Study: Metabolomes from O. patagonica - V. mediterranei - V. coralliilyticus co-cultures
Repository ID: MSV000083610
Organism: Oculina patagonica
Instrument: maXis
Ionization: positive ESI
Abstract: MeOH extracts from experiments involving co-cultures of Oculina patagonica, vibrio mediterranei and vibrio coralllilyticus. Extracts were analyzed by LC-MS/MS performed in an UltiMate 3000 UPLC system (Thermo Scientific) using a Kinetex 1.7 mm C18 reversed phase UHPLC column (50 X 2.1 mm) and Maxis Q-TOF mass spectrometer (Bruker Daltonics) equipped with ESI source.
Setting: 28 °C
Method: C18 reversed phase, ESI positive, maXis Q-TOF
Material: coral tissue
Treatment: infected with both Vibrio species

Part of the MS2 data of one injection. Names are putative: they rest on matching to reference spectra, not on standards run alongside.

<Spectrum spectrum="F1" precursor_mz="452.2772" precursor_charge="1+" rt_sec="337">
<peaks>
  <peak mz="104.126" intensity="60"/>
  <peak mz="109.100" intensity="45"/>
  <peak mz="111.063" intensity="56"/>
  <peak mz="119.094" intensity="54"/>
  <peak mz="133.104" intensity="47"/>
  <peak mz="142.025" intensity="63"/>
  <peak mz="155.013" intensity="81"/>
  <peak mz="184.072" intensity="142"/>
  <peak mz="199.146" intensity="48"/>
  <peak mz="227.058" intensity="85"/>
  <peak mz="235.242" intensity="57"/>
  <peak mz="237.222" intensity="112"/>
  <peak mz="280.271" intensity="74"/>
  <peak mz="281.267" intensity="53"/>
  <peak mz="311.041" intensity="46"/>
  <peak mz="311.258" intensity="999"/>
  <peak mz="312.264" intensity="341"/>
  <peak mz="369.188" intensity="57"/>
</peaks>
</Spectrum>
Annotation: Composition C21H43NO7P+; not identified further.
Peak assignments: 235.242 = C17H31+; 237.222 = C16H29O+; 311.258 = C19H35O3+

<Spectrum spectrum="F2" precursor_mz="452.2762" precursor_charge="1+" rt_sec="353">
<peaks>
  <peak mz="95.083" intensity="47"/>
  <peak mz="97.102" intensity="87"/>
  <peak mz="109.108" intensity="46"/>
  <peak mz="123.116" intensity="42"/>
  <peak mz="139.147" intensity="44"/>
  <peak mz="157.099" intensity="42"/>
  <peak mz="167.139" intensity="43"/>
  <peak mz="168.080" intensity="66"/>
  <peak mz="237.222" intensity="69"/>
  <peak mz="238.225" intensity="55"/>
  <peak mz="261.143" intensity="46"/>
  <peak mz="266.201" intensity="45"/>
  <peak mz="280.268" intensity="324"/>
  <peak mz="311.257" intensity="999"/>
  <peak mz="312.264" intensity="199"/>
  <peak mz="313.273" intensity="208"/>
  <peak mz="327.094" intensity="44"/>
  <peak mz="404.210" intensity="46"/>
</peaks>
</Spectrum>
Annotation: lysophosphatidylethanolamine; LPE 16:1; C21H42NO7P; [M+H]+. The chain is known only by its carbons and double bonds.
Peak assignments: 97.102 = C7H13+; 123.116 = C9H15+; 139.147 = C10H19+; 168.080 = C12H10N+; 237.222 = C16H29O+; 311.257 = C19H35O3+; 313.273 = C19H37O3+

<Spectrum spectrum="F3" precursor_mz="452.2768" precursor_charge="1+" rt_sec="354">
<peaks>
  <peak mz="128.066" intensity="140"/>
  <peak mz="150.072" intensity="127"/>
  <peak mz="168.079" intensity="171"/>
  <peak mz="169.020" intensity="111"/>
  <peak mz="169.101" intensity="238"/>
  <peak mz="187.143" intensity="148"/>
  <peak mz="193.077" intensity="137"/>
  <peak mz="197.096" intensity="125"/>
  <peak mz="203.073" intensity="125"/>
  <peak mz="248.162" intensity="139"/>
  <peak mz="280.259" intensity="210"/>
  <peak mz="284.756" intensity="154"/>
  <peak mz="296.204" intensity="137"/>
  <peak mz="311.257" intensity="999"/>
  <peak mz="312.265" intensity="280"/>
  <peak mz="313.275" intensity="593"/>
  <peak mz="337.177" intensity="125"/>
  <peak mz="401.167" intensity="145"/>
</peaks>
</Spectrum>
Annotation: [M+H]+ of LPE 16:1, C21H42NO7P (rule-based lipid annotation). Double-bond position and branching are not determined.
Peak assignments: 168.079 = C5H15NO3P+; 169.101 = C13H13+; 197.096 = C14H13O+; 311.257 = C19H35O3+; 313.275 = C19H37O3+; 337.177 = C15H30O6P+

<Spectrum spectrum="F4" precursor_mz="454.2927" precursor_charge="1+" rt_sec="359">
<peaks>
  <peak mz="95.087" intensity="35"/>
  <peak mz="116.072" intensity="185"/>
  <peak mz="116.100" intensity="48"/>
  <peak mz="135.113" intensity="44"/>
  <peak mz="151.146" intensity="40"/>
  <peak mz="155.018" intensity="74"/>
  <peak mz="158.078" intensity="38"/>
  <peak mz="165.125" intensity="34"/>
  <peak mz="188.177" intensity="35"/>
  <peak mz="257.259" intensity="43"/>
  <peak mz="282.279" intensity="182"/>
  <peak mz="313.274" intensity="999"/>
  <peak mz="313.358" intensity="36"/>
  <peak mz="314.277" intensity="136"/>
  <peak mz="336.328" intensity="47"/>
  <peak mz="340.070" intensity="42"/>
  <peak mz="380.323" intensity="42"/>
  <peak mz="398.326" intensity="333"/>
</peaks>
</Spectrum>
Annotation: Lipid: LPE 16:0 (C21H44NO7P, [M+H]+). Branching and the place of the chain on the backbone are not determined.
Peak assignments: 116.072 = C5H10NO2+; 282.279 = C18H36NO+; 313.274 = C19H37O3+

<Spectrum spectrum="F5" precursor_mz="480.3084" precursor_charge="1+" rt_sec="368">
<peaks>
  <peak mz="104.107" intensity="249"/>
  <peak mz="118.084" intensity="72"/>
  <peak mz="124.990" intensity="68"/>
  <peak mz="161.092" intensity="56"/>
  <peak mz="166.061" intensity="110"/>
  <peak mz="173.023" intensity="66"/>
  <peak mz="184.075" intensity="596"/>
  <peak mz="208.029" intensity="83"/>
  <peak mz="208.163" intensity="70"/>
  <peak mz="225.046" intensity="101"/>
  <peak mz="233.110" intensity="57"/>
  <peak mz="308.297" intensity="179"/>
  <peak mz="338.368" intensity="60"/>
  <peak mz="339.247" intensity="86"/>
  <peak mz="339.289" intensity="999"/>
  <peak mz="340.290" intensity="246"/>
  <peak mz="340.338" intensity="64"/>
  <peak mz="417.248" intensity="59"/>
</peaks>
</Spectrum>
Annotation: Composition C23H47NO7P+; not identified further.
Peak assignments: 104.107 = C5H14NO+; 308.297 = C20H38NO+; 339.289 = C21H39O3+

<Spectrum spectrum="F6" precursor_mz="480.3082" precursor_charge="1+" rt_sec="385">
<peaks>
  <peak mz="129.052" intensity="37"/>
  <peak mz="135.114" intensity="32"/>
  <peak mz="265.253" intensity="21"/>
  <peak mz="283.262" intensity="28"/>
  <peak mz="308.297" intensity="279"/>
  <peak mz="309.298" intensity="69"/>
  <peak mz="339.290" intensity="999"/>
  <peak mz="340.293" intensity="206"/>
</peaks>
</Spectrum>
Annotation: [M+H]+ of LPE 18:1, C23H46NO7P (rule-based lipid annotation). The chain is known only by its carbons and double bonds.
Peak assignments: 308.297 = C20H38NO+; 339.290 = C21H39O3+

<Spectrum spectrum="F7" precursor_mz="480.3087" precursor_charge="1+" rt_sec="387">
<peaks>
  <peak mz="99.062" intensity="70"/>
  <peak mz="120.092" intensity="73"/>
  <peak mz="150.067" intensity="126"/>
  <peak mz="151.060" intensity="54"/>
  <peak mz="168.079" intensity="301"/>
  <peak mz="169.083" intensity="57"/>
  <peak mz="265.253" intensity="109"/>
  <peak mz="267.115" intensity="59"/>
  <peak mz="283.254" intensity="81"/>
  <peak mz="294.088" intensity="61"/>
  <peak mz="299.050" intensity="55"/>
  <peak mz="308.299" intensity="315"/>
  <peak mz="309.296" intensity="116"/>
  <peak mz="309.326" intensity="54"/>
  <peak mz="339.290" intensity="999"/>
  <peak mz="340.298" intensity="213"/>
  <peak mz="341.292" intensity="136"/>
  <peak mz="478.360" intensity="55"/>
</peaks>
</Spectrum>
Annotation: Level 3: LPE 18:1 | C23H46NO7P | [M+H]+. Double-bond position and branching are not determined.
Peak assignments: 168.079 = C5H15NO3P+; 265.253 = C18H33O+; 339.290 = C21H39O3+

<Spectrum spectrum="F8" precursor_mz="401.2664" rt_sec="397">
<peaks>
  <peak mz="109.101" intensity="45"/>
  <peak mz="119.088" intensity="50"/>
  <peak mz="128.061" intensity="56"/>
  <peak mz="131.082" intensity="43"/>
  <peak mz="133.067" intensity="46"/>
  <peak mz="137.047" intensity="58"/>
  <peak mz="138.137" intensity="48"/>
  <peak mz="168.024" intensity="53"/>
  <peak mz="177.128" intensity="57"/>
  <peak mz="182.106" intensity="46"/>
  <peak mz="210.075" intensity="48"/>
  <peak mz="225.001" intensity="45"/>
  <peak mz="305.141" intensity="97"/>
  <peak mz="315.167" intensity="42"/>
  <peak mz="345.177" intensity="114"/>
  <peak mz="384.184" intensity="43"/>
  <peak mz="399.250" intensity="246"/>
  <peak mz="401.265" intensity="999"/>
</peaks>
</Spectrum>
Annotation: Not annotated.

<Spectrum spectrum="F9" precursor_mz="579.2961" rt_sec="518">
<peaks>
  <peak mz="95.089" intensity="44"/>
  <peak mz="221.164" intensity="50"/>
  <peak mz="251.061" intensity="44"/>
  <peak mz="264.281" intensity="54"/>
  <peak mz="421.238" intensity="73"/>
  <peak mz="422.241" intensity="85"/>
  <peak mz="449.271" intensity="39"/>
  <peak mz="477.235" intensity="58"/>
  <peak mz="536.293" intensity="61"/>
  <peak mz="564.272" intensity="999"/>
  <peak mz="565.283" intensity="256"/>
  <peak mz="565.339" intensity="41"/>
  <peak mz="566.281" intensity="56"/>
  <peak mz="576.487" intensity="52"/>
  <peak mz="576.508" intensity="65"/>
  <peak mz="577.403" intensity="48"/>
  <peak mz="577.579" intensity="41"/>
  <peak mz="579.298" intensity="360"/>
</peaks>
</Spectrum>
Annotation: Unknown.

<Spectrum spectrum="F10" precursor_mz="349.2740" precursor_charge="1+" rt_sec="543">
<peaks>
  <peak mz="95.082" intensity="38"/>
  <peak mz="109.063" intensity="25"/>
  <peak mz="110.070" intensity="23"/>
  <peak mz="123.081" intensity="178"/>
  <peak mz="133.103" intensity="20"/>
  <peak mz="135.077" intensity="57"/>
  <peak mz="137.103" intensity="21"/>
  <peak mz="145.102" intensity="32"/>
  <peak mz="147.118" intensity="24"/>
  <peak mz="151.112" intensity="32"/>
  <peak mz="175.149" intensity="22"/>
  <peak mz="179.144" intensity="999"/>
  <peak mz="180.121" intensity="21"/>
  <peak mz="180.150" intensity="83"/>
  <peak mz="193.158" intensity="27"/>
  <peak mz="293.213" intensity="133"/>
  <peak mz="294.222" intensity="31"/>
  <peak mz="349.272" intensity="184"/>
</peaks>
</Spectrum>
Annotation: Composition C22H37O3+; not identified further.
Peak assignments: 123.081 = C8H11O+; 179.144 = C12H19O+; 293.213 = C18H29O3+ loss of C4H8; 349.272 = C22H37O3+ precursor

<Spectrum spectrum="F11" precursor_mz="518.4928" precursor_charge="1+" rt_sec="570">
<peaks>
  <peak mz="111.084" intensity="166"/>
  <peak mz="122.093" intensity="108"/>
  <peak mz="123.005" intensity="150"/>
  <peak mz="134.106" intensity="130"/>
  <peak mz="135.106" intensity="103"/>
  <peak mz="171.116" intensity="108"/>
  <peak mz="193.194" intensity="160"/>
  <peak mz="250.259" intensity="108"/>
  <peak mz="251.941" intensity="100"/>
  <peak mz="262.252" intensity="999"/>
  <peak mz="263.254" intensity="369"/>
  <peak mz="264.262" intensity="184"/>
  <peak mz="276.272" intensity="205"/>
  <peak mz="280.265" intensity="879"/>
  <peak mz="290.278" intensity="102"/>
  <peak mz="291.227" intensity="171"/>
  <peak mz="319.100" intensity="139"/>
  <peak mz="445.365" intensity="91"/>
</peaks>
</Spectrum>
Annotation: Composition C34H64NO2+; not identified further.
Peak assignments: 171.116 = C13H15+; 193.194 = C14H25+; 262.252 = C18H32N+; 280.265 = C18H34NO+

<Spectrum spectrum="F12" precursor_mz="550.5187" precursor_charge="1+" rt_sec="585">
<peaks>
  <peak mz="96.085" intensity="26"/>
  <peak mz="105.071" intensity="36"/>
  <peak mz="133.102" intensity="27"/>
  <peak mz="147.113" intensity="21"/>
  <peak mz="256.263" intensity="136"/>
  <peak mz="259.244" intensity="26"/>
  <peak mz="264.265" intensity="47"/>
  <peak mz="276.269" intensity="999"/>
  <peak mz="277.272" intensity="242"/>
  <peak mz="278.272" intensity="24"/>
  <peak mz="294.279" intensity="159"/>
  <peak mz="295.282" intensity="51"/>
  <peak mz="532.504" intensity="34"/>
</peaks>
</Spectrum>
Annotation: Lipid Cer 35:2;O2 (C35H67NO3, [M+H]+); chains and positions are not fixed.
Peak assignments: 256.263 = C16H34NO+; 276.269 = C19H34N+; 294.279 = C19H36NO+

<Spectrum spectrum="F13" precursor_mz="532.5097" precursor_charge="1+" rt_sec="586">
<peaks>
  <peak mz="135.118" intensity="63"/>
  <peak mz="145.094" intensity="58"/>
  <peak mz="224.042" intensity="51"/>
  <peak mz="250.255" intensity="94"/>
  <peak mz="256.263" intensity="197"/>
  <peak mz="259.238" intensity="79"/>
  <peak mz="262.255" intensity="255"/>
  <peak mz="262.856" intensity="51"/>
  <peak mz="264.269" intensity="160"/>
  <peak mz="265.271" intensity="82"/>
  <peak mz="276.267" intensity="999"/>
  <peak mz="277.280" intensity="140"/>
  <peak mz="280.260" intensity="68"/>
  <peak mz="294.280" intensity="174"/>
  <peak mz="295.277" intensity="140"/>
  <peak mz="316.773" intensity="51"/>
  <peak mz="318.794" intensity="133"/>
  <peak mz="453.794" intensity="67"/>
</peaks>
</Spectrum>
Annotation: Composition C35H66NO2+; not identified further.
Peak assignments: 135.118 = C10H15+; 256.263 = C16H34NO+; 262.255 = C18H32N+; 264.269 = C18H34N+; 276.267 = C19H34N+; 294.280 = C19H36NO+

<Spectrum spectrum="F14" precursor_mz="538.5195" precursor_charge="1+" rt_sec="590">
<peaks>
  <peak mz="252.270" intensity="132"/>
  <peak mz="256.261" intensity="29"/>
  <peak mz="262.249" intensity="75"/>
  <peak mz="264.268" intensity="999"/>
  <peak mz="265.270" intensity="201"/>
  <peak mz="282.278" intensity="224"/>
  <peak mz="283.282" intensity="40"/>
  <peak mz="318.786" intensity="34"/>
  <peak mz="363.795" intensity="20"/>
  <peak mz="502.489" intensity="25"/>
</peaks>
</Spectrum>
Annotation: Fragments are those of a ceramide. Mass fits Cer 18:1;O2/16:0, C34H67NO3, as [M+H]+.
Peak assignments: 252.270 = C17H34N+; 264.268 = C18H34N+; 282.278 = C18H36NO+

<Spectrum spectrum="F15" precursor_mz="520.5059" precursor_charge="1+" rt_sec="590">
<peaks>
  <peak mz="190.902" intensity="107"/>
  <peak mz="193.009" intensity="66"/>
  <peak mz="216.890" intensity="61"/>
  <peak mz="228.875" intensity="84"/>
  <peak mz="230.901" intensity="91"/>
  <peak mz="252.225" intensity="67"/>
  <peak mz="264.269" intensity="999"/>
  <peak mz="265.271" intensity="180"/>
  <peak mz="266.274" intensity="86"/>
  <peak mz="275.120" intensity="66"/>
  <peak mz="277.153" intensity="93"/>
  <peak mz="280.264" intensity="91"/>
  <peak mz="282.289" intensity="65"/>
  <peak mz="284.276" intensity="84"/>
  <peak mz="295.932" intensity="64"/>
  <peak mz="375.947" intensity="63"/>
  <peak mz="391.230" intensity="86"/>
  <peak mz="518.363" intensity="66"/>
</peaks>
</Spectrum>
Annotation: Cer 18:1;O2/16:0, C34H67NO3, [M+H-H2O]+; ceramide by its class-specific fragments.
Peak assignments: 264.269 = C18H34N+; 280.264 = C18H34NO+

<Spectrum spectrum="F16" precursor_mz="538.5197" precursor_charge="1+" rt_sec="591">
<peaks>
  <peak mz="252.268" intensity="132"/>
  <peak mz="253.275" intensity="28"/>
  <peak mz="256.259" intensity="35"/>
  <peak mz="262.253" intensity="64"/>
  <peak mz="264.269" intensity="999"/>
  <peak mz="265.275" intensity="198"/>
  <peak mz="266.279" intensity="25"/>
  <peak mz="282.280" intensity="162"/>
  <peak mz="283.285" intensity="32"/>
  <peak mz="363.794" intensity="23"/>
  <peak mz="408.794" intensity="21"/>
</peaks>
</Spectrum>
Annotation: Lipid: Cer 18:1;O2/16:0 (C34H67NO3, [M+H]+). Double-bond positions are not determined.
Peak assignments: 252.268 = C17H34N+; 262.253 = C18H32N+; 264.269 = C18H34N+; 282.280 = C18H36NO+

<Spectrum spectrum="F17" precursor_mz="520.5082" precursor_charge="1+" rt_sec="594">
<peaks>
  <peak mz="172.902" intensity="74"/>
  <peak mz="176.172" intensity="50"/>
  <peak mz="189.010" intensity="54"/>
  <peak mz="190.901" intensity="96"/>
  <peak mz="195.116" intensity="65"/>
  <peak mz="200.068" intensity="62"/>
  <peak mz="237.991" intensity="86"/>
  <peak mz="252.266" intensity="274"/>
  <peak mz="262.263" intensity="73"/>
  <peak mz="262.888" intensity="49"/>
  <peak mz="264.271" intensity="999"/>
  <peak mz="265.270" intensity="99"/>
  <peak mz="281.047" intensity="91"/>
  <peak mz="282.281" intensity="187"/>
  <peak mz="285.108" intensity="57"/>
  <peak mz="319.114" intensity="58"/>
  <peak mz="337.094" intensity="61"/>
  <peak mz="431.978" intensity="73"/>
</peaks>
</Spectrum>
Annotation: Lipid: Cer 18:1;O2/16:0 (C34H67NO3, [M+H-H2O]+).
Peak assignments: 282.281 = C18H36NO+

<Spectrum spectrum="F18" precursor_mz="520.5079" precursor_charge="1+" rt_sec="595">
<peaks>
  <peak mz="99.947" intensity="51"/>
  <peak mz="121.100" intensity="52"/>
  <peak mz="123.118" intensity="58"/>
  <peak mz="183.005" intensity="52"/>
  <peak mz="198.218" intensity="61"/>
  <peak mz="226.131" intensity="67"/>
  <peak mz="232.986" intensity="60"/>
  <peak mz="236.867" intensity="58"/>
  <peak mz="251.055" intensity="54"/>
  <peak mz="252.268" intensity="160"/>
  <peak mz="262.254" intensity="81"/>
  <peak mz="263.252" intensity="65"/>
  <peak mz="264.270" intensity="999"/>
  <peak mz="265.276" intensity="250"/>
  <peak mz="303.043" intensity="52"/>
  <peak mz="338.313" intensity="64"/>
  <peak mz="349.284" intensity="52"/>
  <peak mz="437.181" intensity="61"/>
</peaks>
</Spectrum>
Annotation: ceramide; Cer 18:1;O2/16:0; C34H67NO3; [M+H-H2O]+.
Peak assignments: 121.100 = C9H13+; 123.118 = C9H15+; 252.268 = C17H34N+; 262.254 = C18H32N+; 264.270 = C18H34N+

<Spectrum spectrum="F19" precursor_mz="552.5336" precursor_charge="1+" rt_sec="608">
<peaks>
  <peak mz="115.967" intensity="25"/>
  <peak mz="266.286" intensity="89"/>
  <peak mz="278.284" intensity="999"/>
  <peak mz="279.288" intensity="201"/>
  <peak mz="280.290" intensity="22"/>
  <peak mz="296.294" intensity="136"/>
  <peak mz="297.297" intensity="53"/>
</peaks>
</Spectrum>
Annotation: Ion C35H70NO3+, likely [M+H]+ of C35H69NO3; structure open.
Peak assignments: 266.286 = C18H36N+; 278.284 = C19H36N+; 296.294 = C19H38NO+

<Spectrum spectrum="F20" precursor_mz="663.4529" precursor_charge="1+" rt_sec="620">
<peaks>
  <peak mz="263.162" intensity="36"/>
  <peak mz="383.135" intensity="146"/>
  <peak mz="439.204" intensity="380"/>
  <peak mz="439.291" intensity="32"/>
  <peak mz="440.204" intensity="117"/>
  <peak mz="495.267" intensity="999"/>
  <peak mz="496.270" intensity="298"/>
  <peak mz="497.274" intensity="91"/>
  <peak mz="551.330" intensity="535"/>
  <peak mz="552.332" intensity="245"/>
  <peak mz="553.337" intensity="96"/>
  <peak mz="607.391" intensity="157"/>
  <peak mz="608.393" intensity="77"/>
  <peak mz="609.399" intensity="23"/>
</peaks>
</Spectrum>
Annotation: [M+H]+ of Tris(2,4-di-tert-butylphenyl)phosphate (C42H63O4P); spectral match. C(C)(C)(C)c1ccc(OP(=O)(Oc2ccc(C(C)(C)C)cc2C(C)(C)C)Oc2ccc(C(C)(C)C)cc2C(C)(C)C)c(C(C)(C)C)c1 Regioisomers cannot be ruled out by MS2.
Peak assignments: 439.204 = C26H32O4P+; 495.267 = C30H40O4P+; 551.330 = C34H48O4P+; 607.391 = C38H56O4P+ loss of C4H8

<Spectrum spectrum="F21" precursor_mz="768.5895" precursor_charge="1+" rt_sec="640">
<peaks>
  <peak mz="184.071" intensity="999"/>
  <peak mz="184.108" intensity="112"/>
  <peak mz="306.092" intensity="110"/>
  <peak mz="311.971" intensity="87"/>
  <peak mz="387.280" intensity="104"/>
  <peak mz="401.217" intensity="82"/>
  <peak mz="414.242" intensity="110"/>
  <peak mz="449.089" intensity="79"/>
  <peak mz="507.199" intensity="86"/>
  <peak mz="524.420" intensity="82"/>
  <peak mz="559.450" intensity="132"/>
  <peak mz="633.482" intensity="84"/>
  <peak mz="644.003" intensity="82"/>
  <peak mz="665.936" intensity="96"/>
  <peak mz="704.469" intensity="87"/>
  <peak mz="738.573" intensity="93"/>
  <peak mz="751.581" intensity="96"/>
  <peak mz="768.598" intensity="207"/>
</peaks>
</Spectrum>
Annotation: ether phosphatidylcholine; PC O-36:4; C44H82NO7P; [M+H]+. Sum composition; the individual chains are not resolved.
Peak assignments: 559.450 = C32H64O5P+; 633.482 = C35H70O7P+; 768.598 = C44H83NO7P+ precursor
